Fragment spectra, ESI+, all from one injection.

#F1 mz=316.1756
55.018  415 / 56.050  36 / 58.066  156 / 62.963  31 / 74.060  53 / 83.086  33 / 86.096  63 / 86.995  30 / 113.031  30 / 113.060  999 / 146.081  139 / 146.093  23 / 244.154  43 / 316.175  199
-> Best ion formula, uncertain: C15H26NO6+. Confidence 0.83. It comes off at 209 s.
Peak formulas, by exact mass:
  316.175 = C15H26NO6+ (precursor)
  244.154 = C12H22NO4+
  146.081 = C6H12NO3+
  113.060 = C6H9O2+
  86.096 = C5H12N+
  74.060 = C3H8NO+
  58.066 = C3H8N+
  55.018 = C3H3O+

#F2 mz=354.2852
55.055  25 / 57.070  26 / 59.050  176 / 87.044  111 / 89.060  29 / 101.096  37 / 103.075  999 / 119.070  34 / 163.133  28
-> Likely formula C17H36O6 ([M+NH4]+, ion C17H40NO6+). Class: Organooxygen compounds. Confidence 0.95. It comes off at 344 s.
Possible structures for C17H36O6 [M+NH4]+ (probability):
  CCCCOCCOCCOCOCCOCCOCCCC 42%
  other 58%
Peak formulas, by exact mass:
  103.075 = C5H11O2+
  87.044 = C4H7O2+
  59.050 = C3H7O+

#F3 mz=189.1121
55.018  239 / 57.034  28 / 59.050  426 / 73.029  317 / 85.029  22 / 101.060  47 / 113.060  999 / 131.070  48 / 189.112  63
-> Composition C9H17O4+; not identified further. Confidence 0.99. It comes off at 202 s.
Peak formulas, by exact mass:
  189.112 = C9H17O4+ (precursor)
  131.070 = C6H11O3+
  113.060 = C6H9O2+
  101.060 = C5H9O2+
  73.029 = C3H5O2+
  59.050 = C3H7O+
  55.018 = C3H3O+

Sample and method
Source given for the study: environmental samples
MS platform: Q Exactive
Study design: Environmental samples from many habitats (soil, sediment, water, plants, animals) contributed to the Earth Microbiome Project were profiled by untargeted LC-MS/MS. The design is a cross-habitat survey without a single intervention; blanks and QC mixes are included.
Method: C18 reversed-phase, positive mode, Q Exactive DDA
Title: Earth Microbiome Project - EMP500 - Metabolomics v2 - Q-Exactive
